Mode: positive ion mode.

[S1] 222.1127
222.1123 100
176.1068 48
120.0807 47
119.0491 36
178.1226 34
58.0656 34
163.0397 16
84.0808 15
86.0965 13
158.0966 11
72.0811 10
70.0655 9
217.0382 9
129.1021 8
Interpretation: Ion formula C12H16NO3+; adduct and structure open. Elutes at 38 s.
Peak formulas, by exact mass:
  222.1123 C12H16NO3+ (precursor)
  178.1226 C11H16NO+ (CO2 lost)
  176.1068 C11H14NO+ (CH2O2 lost)
  163.0397 C9H7O3+ (C3H9N lost)
  158.0966 C11H12N+ (CH2O2 + H2O lost)
  120.0807 C8H10N+
  119.0491 C8H7O+
  86.0965 C5H12N+
  84.0808 C5H10N+
  72.0811 C4H10N+
  70.0655 C4H8N+
  58.0656 C3H8N+

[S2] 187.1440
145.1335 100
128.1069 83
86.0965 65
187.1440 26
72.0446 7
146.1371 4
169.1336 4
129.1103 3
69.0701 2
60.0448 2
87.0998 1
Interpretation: C9H18N2O2, seen as [M+H]+. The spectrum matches N-(5-acetamidopentyl)acetamide, C(C)(=O)NCCCCCNC(C)=O (MSI level 2). Stereochemistry is not determined. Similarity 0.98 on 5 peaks. Elutes at 43 s.
Peak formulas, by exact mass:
  187.1440 C9H19N2O2+ (precursor)
  169.1336 C9H17N2O+ (H2O lost)
  145.1335 C7H17N2O+ (C2H2O lost)
  128.1069 C7H14NO+ (piece *CCCCCNC(C)=O)
  86.0965 C5H12N+
  72.0446 C3H6NO+
  69.0701 C5H9+
  60.0448 C2H6NO+

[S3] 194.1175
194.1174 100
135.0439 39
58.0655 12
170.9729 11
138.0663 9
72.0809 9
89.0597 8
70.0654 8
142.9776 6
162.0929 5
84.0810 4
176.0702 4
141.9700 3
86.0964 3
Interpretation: Ion formula C11H16NO2+; adduct and structure open. Possibly formed in the source. Elutes at 49 s.
Peak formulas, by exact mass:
  194.1174 C11H16NO2+ (precursor)
  135.0439 C8H7O2+ (C3H9N lost)
  86.0964 C5H12N+
  84.0810 C5H10N+
  72.0809 C4H10N+
  70.0654 C4H8N+
  58.0655 C3H8N+

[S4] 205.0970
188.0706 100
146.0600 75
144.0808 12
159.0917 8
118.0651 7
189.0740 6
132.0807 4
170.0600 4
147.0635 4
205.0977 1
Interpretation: C11H12N2O2, seen as [M+H]+. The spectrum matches Tryptophan, NC(Cc1c[nH]c2ccccc12)C(=O)O (MSI level 2). The isomer O=C(O)CNCc1c[nH]c2ccccc12 fits about as well. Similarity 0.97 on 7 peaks. Elutes at 51 s.
Peak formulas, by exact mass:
  205.0977 C11H13N2O2+ (precursor)
  188.0706 C11H10NO2+ (NH3 lost)
  170.0600 C11H8NO+ (H2O + NH3 lost)
  159.0917 C10H11N2+ (CH2O2 lost)
  146.0600 C9H8NO+ (C2H5NO lost)
  144.0808 C10H10N+ (CH3NO2 lost)
  132.0807 C9H10N+ (C2H3NO2 lost)
  118.0651 C8H8N+ (C3H5NO2 lost)

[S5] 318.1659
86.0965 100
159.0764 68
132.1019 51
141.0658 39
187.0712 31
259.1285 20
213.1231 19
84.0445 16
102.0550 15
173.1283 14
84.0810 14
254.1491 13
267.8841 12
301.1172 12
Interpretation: Ion C13H24N3O6+, likely [M+H]+ of C13H23N3O6; structure open. Likely class: Carboxylic acids and derivatives. Elutes at 52 s.
Ranked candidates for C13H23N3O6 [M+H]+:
  Glu-Gly-Leu, CC(C)CC(NC(=O)CNC(=O)C(N)CCC(=O)O)C(=O)O, p=0.16
  Glu-Gly-Ile, CCC(C)C(NC(=O)CNC(=O)C(N)CCC(=O)O)C(=O)O, p=0.08
  not listed, p=0.76
Peak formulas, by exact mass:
  259.1285 C11H19N2O5+ (C2H5NO lost)
  254.1491 C12H20N3O3+ (CH2O2 + H2O lost)
  213.1231 C10H17N2O3+
  187.0712 C7H11N2O4+
  173.1283 C8H17N2O2+
  159.0764 C6H11N2O3+
  141.0658 C6H9N2O2+
  132.1019 C6H14NO2+
  102.0550 C4H8NO2+
  86.0965 C5H12N+
  84.0810 C5H10N+
  84.0445 C4H6NO+

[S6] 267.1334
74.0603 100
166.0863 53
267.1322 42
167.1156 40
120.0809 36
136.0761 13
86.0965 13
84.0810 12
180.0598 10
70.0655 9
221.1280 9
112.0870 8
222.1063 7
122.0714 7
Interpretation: [M+H]+ of C13H18N2O4: H-Thr-Phe-OH, CC(O)C(N)C(=O)NC(Cc1ccccc1)C(=O)O, or an isomer much like it. Likely class: Carboxylic acids and derivatives. Elutes at 52 s.
Ranked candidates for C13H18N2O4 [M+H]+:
  H-Thr-Phe-OH, CC(O)C(N)C(=O)NC(Cc1ccccc1)C(=O)O, p=0.92
  not listed, p=0.08
Peak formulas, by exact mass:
  267.1322 C13H19N2O4+ (precursor)
  221.1280 C12H17N2O2+ (CH2O2 lost)
  166.0863 C9H12NO2+
  136.0761 C8H10NO+
  120.0809 C8H10N+
  86.0965 C5H12N+
  84.0810 C5H10N+
  74.0603 C3H8NO+
  70.0655 C4H8N+

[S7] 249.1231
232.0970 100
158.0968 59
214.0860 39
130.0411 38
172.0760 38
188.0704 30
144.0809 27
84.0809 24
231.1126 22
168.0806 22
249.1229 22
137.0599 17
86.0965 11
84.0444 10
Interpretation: Ion C13H17N2O3+, likely [M+H]+ of C13H16N2O3; structure open. Elutes at 64 s.
Ranked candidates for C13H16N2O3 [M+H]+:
  2-amino-3-[2-(2-hydroxyethyl)-1H-indol-3-yl]propanoic acid, NC(Cc1c(CCO)[nH]c2ccccc12)C(=O)O, p=0.19
  NC(CC12OCCC1Nc1ccccc12)C(=O)O, p=0.03
  NC(CC12CCOC1Nc1ccccc12)C(=O)O, p=0.03
  not listed, p=0.75
Peak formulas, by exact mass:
  249.1229 C13H17N2O3+ (precursor)
  232.0970 C13H14NO3+ (NH3 lost)
  231.1126 C13H15N2O2+ (H2O lost)
  214.0860 C13H12NO2+ (H2O + NH3 lost)
  188.0704 C11H10NO2+ (C2H7NO lost)
  172.0760 C11H10NO+ (C2H7NO2 lost)
  168.0806 C12H10N+ (CH7NO3 lost)
  158.0968 C11H12N+ (C2H5NO3 lost)
  144.0809 C10H10N+
  137.0599 C8H9O2+
  130.0411 C9H6O+•
  86.0965 C5H12N+
  84.0809 C5H10N+
  84.0444 C4H6NO+

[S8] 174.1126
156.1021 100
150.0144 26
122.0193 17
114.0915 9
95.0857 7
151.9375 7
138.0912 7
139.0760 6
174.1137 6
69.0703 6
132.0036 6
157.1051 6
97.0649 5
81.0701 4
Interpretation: Ion formula C8H16NO3+; adduct and structure open. Elutes at 67 s.
Peak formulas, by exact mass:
  174.1137 C8H16NO3+ (precursor)
  156.1021 C8H14NO2+ (H2O lost)
  139.0760 C8H11O2+ (H2O + NH3 lost)
  138.0912 C8H12NO+ (2 H2O lost)
  114.0915 C6H12NO+ (C2H4O2 lost)
  97.0649 C6H9O+ (C2H7NO2 lost)
  95.0857 C7H11+ (CH5NO3 lost)
  81.0701 C6H9+ (C2H7NO3 lost)
  69.0703 C5H9+

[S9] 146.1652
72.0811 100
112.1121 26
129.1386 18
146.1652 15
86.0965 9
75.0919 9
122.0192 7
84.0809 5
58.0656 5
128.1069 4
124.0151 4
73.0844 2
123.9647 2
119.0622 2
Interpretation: [M+H]+ of spermidine (C7H19N3); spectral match. NCCCCNCCCN. Belongs to Organonitrogen compounds. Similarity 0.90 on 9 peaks. Elutes at 72 s.
Peak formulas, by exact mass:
  146.1652 C7H20N3+ (precursor)
  129.1386 C7H17N2+ (NH3 lost)
  75.0919 C3H11N2+ (C4H9N lost)
  72.0811 C4H10N+ (piece *CCCCN)
  58.0656 C3H8N+ (C4H12N2 lost)

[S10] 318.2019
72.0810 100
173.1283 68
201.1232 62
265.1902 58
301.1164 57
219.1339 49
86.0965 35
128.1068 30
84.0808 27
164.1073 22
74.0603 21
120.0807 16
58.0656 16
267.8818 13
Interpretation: Ion C14H28N3O5+, likely [M+H]+ of C14H27N3O5; structure open. Elutes at 73 s.
Ranked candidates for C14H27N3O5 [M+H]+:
  Val-Thr-Val, CC(C)C(N)C(=O)NC(C(=O)NC(C(=O)O)C(C)C)C(C)O, p=0.49
  not listed, p=0.51
Peak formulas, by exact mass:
  219.1339 C9H19N2O4+ (C5H9NO lost)
  201.1232 C9H17N2O3+
  173.1283 C8H17N2O2+
  164.1073 C10H14NO+
  128.1068 C7H14NO+
  120.0807 C8H10N+
  86.0965 C5H12N+
  84.0808 C5H10N+
  74.0603 C3H8NO+
  72.0810 C4H10N+
  58.0656 C3H8N+

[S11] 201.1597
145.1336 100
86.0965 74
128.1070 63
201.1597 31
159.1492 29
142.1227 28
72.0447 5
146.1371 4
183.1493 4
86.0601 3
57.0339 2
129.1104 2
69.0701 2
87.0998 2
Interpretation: [M+H]+ of C10H20N2O2; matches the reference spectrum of CCC(=O)NCCCCCNC(C)=O. Elutes at 77 s.
Peak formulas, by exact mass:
  201.1597 C10H21N2O2+ (precursor)
  183.1493 C10H19N2O+ (H2O lost)
  159.1492 C8H19N2O+ (C2H2O lost)
  145.1336 C7H17N2O+ (piece *NCCCCCNC(C)=O)
  142.1227 C8H16NO+ (piece *CCCCCNC(=O)CC)
  128.1070 C7H14NO+ (C3H7NO lost)
  86.0965 C5H12N+
  86.0601 C4H8NO+
  72.0447 C3H6NO+
  69.0701 C5H9+
  57.0339 C3H5O+

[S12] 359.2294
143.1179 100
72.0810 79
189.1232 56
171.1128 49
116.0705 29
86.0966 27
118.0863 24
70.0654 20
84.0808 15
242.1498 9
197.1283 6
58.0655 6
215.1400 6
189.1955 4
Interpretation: Ion C16H31N4O5+, likely [M+H]+ of C16H30N4O5; structure open. Elutes at 79 s.
Peak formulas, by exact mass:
  242.1498 C11H20N3O3+
  215.1400 C10H19N2O3+
  197.1283 C10H17N2O2+
  189.1955 C10H25N2O+
  189.1232 C8H17N2O3+
  171.1128 C8H15N2O2+
  143.1179 C7H15N2O+
  118.0863 C5H12NO2+
  116.0705 C5H10NO2+
  86.0966 C5H12N+
  84.0808 C5H10N+
  72.0810 C4H10N+
  70.0654 C4H8N+
  58.0655 C3H8N+

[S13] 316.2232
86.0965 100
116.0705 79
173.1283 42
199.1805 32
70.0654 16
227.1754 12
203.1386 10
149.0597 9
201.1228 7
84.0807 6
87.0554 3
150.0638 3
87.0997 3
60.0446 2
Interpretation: Ion C15H30N3O4+, likely [M+H]+ of C15H29N3O4; structure open. Elutes at 91 s.
Peak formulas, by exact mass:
  227.1754 C12H23N2O2+ (C3H7NO2 lost)
  203.1386 C9H19N2O3+
  201.1228 C9H17N2O3+
  199.1805 C11H23N2O+
  173.1283 C8H17N2O2+
  149.0597 C9H9O2+
  116.0705 C5H10NO2+
  86.0965 C5H12N+
  84.0807 C5H10N+
  70.0654 C4H8N+

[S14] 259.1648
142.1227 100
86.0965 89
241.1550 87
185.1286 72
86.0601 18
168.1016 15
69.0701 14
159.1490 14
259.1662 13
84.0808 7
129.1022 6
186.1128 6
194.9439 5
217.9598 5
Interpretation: Ion C12H23N2O4+, likely [M+H]+ of C12H22N2O4; structure open. Likely class: Carboxylic acids and derivatives. Elutes at 93 s.
Ranked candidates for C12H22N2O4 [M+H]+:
  CCC(=O)NCCCCCNC(=O)CCC(=O)O (in silico), p=0.22
  not listed, p=0.78
Peak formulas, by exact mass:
  259.1662 C12H23N2O4+ (precursor)
  241.1550 C12H21N2O3+ (H2O lost)
  186.1128 C9H16NO3+ (C3H7NO lost)
  185.1286 C9H17N2O2+ (C3H6O2 lost)
  168.1016 C9H14NO2+ (C3H9NO2 lost)
  159.1490 C8H19N2O+
  142.1227 C8H16NO+
  129.1022 C6H13N2O+
  86.0965 C5H12N+
  86.0601 C4H8NO+
  84.0808 C5H10N+
  69.0701 C5H9+

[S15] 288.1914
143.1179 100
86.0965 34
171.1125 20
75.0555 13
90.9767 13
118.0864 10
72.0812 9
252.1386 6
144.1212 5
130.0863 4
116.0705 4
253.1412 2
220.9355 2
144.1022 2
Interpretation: Ion C13H26N3O4+, likely [M+H]+ of C13H25N3O4; structure open. Elutes at 98 s.
Ranked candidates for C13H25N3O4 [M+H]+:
  Gly-Ile-Val, CCC(C)C(NC(=O)CN)C(=O)NC(C(=O)O)C(C)C, p=0.23
  Gly-Leu-Val, CC(C)CC(NC(=O)CN)C(=O)NC(C(=O)O)C(C)C, p=0.07
  not listed, p=0.70
Peak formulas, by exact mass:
  171.1125 C8H15N2O2+
  143.1179 C7H15N2O+
  130.0863 C6H12NO2+
  118.0864 C5H12NO2+
  86.0965 C5H12N+
  75.0555 C2H7N2O+
  72.0812 C4H10N+

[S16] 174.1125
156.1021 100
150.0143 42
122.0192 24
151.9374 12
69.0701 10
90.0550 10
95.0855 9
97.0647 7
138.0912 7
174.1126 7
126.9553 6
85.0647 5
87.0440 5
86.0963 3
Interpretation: Ion formula C8H16NO3+; adduct and structure open. Elutes at 100 s.
Peak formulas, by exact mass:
  174.1126 C8H16NO3+ (precursor)
  156.1021 C8H14NO2+ (H2O lost)
  138.0912 C8H12NO+ (2 H2O lost)
  97.0647 C6H9O+ (C2H7NO2 lost)
  95.0855 C7H11+ (CH5NO3 lost)
  90.0550 C3H8NO2+ (C5H8O lost)
  87.0440 C4H7O2+ (C4H9NO lost)
  85.0647 C5H9O+ (C3H7NO2 lost)
  69.0701 C5H9+

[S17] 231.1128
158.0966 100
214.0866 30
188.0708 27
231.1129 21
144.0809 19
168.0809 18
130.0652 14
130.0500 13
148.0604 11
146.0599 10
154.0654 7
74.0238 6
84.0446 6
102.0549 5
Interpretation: Tetrahydroharman-3-carboxylic acid, C13H14N2O2, [M+H]+, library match (level 2). SMILES CC1NC(C(=O)O)Cc2c1[nH]c1ccccc21 Regioisomers cannot be ruled out by MS2. Elutes at 103 s.
Peak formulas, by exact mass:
  231.1129 C13H15N2O2+ (precursor)
  214.0866 C13H12NO2+ (NH3 lost)
  188.0708 C11H10NO2+ (C2H5N lost)
  168.0809 C12H10N+ (CH5NO2 lost)
  158.0966 C11H12N+ (C2H3NO2 lost)
  154.0654 C11H8N+ (C2H7NO2 lost)
  146.0599 C9H8NO+ (C4H7NO lost)
  144.0809 C10H10N+ (C3H5NO2 lost)
  130.0652 C9H8N+ indolylmethyl (quinolinium)
  102.0549 C4H8NO2+
  74.0238 C2H4NO2+

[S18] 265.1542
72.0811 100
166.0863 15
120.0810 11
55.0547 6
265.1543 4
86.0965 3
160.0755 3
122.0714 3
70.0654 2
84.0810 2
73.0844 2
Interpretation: Level 2: Valylphenylalanine | C14H20N2O3 | [M+H]+ | CC(C)C(N)C(=O)NC(Cc1ccccc1)C(=O)O. Class: Carboxylic acids and derivatives. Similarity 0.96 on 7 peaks. Elutes at 111 s.
Peak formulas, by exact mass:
  265.1543 C14H21N2O3+ (precursor)
  166.0863 C9H12NO2+ (piece *NC(Cc1ccccc1)C(=O)O)
  120.0810 C8H10N+ phenylalanine immonium
  86.0965 C5H12N+
  84.0810 C5H10N+
  72.0811 C4H10N+ valine immonium
  70.0654 C4H8N+
  55.0547 C4H7+

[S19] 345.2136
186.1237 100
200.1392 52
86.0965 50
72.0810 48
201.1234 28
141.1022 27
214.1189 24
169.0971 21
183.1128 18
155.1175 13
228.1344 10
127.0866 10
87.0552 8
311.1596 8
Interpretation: Ion C15H29N4O5+, likely [M+H]+ of C15H28N4O5; structure open. Elutes at 116 s.
Peak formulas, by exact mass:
  228.1344 C10H18N3O3+
  214.1189 C9H16N3O3+
  201.1234 C9H17N2O3+
  200.1392 C9H18N3O2+
  186.1237 C8H16N3O2+
  183.1128 C9H15N2O2+
  169.0971 C8H13N2O2+
  155.1175 C8H15N2O+
  141.1022 C7H13N2O+
  127.0866 C6H11N2O+
  87.0552 C3H7N2O+
  86.0965 C5H12N+
  72.0810 C4H10N+

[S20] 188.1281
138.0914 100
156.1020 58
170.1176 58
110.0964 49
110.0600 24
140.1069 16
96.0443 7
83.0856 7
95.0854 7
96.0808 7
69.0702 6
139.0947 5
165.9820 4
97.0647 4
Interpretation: Ion C9H18NO3+, likely [M+H]+ of C9H17NO3; structure open. Elutes at 125 s.
Peak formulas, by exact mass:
  170.1176 C9H16NO2+ (H2O lost)
  156.1020 C8H14NO2+ (CH4O lost)
  140.1069 C8H14NO+ (CH4O2 lost)
  138.0914 C8H12NO+ (CH6O2 lost)
  110.0964 C7H12N+ (C2H6O3 lost)
  110.0600 C6H8NO+ (C3H10O2 lost)
  97.0647 C6H9O+ (C3H9NO2 lost)
  96.0808 C6H10N+ (C3H8O3 lost)
  96.0443 C5H6NO+ (C4H12O2 lost)
  95.0854 C7H11+ (C2H7NO3 lost)
  83.0856 C6H11+
  69.0702 C5H9+

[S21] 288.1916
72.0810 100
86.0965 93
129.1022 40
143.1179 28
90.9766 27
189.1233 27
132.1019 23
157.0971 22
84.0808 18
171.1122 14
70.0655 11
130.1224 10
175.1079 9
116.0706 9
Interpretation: Ion C13H26N3O4+, likely [M+H]+ of C13H25N3O4; structure open. Likely class: Polypeptides. Elutes at 126 s.
Ranked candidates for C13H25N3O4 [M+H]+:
  Val-Gly-Ile, CCC(C)C(NC(=O)CNC(=O)C(N)C(C)C)C(=O)O, p=0.36
  Val-Gly-Leu, CC(C)CC(NC(=O)CNC(=O)C(N)C(C)C)C(=O)O, p=0.09
  not listed, p=0.55
Peak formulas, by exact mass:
  189.1233 C8H17N2O3+ (C5H9NO lost)
  175.1079 C7H15N2O3+
  171.1122 C8H15N2O2+
  157.0971 C7H13N2O2+
  143.1179 C7H15N2O+
  132.1019 C6H14NO2+
  130.1224 C7H16NO+
  129.1022 C6H13N2O+
  116.0706 C5H10NO2+
  86.0965 C5H12N+
  84.0808 C5H10N+
  72.0810 C4H10N+
  70.0655 C4H8N+

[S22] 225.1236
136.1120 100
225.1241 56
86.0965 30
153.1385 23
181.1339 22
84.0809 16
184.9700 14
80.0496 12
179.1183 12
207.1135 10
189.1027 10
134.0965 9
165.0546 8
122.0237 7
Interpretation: Ion formula C11H17N2O3+; adduct and structure open. Elutes at 126 s.
Peak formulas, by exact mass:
  225.1241 C11H17N2O3+ (precursor)
  207.1135 C11H15N2O2+ (H2O lost)
  189.1027 C11H13N2O+ (2 H2O lost)
  181.1339 C10H17N2O+ (CO2 lost)
  179.1183 C10H15N2O+ (CH2O2 lost)
  165.0546 C9H9O3+ (C2H8N2 lost)
  153.1385 C9H17N2+ (C2O3 lost)
  136.1120 C9H14N+ (C2H3NO3 lost)
  134.0965 C9H12N+ (C2H5NO3 lost)
  122.0237 C6H4NO2+
  86.0965 C5H12N+
  84.0809 C5H10N+
  80.0496 C5H6N+

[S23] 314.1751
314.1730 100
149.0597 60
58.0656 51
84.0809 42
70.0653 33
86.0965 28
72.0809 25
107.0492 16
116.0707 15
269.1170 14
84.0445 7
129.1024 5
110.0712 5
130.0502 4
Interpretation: Not annotated. Elutes at 127 s.

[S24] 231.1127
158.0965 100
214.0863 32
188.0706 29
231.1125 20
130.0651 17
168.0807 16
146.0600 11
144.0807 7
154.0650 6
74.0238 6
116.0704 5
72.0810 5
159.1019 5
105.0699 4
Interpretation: Level 2: Tetrahydroharman-3-carboxylic acid | C13H14N2O2 | [M+H]+ | CC1NC(C(=O)O)Cc2c1[nH]c1ccccc21. Elutes at 128 s.
Peak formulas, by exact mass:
  231.1125 C13H15N2O2+ (precursor)
  214.0863 C13H12NO2+ (NH3 lost)
  188.0706 C11H10NO2+ (C2H5N lost)
  168.0807 C12H10N+ (CH5NO2 lost)
  158.0965 C11H12N+ (C2H3NO2 lost)
  154.0650 C11H8N+ (C2H7NO2 lost)
  146.0600 C9H8NO+ (C4H7NO lost)
  144.0807 C10H10N+ (C3H5NO2 lost)
  130.0651 C9H8N+ indolylmethyl (quinolinium)
  74.0238 C2H4NO2+

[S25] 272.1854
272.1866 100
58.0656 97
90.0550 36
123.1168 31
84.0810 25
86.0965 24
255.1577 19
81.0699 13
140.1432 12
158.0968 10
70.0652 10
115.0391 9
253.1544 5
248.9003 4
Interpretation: Ion formula C14H26NO4+; adduct and structure open. Elutes at 131 s.
Peak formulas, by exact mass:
  272.1866 C14H26NO4+ (precursor)
  158.0968 C11H12N+
  140.1432 C9H18N+
  123.1168 C9H15+
  115.0391 C5H7O3+
  90.0550 C3H8NO2+
  86.0965 C5H12N+
  84.0810 C5H10N+
  81.0699 C6H9+
  70.0652 C4H8N+
  58.0656 C3H8N+

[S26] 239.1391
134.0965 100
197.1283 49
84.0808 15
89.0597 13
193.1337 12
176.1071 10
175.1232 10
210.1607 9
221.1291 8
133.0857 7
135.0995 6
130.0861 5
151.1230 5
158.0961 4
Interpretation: Ion C12H19N2O3+, likely [M+H]+ of C12H18N2O3; structure open. Likely class: Carboxylic acids and derivatives. Elutes at 131 s.
Ranked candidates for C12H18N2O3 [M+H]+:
  CC(=O)NC(CCCCn1cccc1)C(=O)O (in silico), p=0.13
  CC(=O)c1cccn1CCCCC(N)C(=O)O (in silico), p=0.06
  not listed, p=0.81
Peak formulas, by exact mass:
  221.1291 C12H17N2O2+ (H2O lost)
  197.1283 C10H17N2O2+ (C2H2O lost)
  193.1337 C11H17N2O+ (CH2O2 lost)
  176.1071 C11H14NO+ (CH5NO2 lost)
  175.1232 C11H15N2+ (CH2O2 + H2O lost)
  158.0961 C11H12N+ (CH7NO3 lost)
  151.1230 C9H15N2+ (C3H4O3 lost)
  134.0965 C9H12N+
  130.0861 C6H12NO2+
  84.0808 C5H10N+

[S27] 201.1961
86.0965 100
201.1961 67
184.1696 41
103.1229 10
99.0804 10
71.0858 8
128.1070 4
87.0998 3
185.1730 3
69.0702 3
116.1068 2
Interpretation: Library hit: CCCCCC(=O)NCCCCCN; C11H24N2O; [M+H]+. Isomers are not excluded. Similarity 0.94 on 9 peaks. Elutes at 133 s.
Peak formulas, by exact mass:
  201.1961 C11H25N2O+ (precursor)
  184.1696 C11H22NO+ (NH3 lost)
  128.1070 C7H14NO+ (piece *CNC(=O)CCCCC)
  116.1068 C6H14NO+ (piece *NC(=O)CCCCC)
  103.1229 C5H15N2+ (piece *NCCCCCN)
  99.0804 C6H11O+ (piece *C(=O)CCCCC)
  86.0965 C5H12N+ (piece *CCCCCN)
  71.0858 C5H11+ (piece *CCCCC)
  69.0702 C5H9+

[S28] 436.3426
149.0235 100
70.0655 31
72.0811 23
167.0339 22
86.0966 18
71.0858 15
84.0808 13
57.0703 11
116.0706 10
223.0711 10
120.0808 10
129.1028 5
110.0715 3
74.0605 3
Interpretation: Ion formula C26H46NO4+; adduct and structure open. Likely class: Benzene and substituted derivatives. Elutes at 136 s.
Peak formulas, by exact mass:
  167.0339 C8H7O4+
  149.0235 C8H5O3+
  71.0858 C5H11+
  57.0703 C4H9+

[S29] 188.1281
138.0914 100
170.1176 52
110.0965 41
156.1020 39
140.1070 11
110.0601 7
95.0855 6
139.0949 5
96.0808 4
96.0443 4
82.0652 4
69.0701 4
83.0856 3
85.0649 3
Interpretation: Ion C9H18NO3+, likely [M+H]+ of C9H17NO3; structure open. Elutes at 150 s.
Peak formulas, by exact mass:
  170.1176 C9H16NO2+ (H2O lost)
  156.1020 C8H14NO2+ (CH4O lost)
  140.1070 C8H14NO+ (CH4O2 lost)
  138.0914 C8H12NO+ (CH6O2 lost)
  110.0965 C7H12N+ (C2H6O3 lost)
  110.0601 C6H8NO+ (C3H10O2 lost)
  96.0808 C6H10N+ (C3H8O3 lost)
  96.0443 C5H6NO+ (C4H12O2 lost)
  95.0855 C7H11+ (C2H7NO3 lost)
  82.0652 C5H8N+

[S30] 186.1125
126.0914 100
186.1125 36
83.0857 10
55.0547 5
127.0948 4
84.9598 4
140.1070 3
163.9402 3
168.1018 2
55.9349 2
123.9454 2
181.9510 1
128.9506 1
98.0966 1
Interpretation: Ion formula C9H16NO3+; adduct and structure open. Elutes at 155 s.
Peak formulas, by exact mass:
  186.1125 C9H16NO3+ (precursor)
  126.0914 C7H12NO+ (C2H4O2 lost)
  83.0857 C6H11+
  55.0547 C4H7+

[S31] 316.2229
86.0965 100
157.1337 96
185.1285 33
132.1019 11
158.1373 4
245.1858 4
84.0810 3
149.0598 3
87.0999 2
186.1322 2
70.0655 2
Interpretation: Ion C15H30N3O4+, likely [M+H]+ of C15H29N3O4; structure open. Elutes at 161 s.
Ranked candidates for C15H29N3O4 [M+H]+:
  Ala-Ile-Ile, CCC(C)C(NC(=O)C(NC(=O)C(C)N)C(C)CC)C(=O)O, p=0.08
  Ala-Ile-Leu, CCC(C)C(NC(=O)C(C)N)C(=O)NC(CC(C)C)C(=O)O, p=0.06
  Ala-Leu-Ile, CCC(C)C(NC(=O)C(CC(C)C)NC(=O)C(C)N)C(=O)O, p=0.05
  Ala-Leu-Leu, CC(C)CC(NC(=O)C(CC(C)C)NC(=O)C(C)N)C(=O)O, p=0.03
  not listed, p=0.78
Peak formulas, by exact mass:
  185.1285 C9H17N2O2+
  157.1337 C8H17N2O+
  132.1019 C6H14NO2+
  86.0965 C5H12N+

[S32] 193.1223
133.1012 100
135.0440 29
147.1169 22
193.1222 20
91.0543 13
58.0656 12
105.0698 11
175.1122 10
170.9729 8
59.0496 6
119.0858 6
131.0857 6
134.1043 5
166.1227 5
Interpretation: Ion formula C12H17O2+; adduct and structure open. Elutes at 162 s.
Ranked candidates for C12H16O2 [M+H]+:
  CC(=O)OC1CC2CC1C1CC=CC21, p=0.21
  C=C(C)C1C=CC2(C)OC(=O)CC2C1, p=0.06
  not listed, p=0.73
Peak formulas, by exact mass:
  193.1222 C12H17O2+ (precursor)
  175.1122 C12H15O+ (H2O lost)
  147.1169 C11H15+ (CH2O2 lost)
  135.0440 C8H7O2+ (C4H10 lost)
  133.1012 C10H13+ (C2H4O2 lost)
  131.0857 C10H11+ (C2H6O2 lost)
  119.0858 C9H11+ (C3H6O2 lost)
  105.0698 C8H9+ (C4H8O2 lost)
  91.0543 C7H7+
  59.0496 C3H7O+

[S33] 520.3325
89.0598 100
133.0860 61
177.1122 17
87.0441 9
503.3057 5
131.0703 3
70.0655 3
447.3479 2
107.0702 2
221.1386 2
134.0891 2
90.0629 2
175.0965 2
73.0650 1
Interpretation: [M+NH4]+, C22H46O12, O(CCOCCOCCO)CCOCCOCCOCCOCCOCCOCCOCCO, undecaethylene glycol [level 2] No standard was run, so an isomer is possible. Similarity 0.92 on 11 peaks. Elutes at 173 s.
Peak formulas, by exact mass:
  503.3057 C22H47O12+ (NH3 lost)
  221.1386 C10H21O5+ (piece *CCOCCOCCOCCOCCO)
  177.1122 C8H17O4+ (piece *CCOCCOCCOCCO)
  175.0965 C8H15O4+
  133.0860 C6H13O3+ (piece *CCOCCOCCO)
  131.0703 C6H11O3+
  89.0598 C4H9O2+ (piece *CCOCCO)
  87.0441 C4H7O2+
  73.0650 C4H9O+

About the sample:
Organism: Homo sapiens
Instrument: Q Exactive
Material: stool
Method: C18 RP UHPLC positive, Q Exactive
Treatment: stored dry (no buffer)
Data set: Neurogerm Core buffer-stored samples.
Accession: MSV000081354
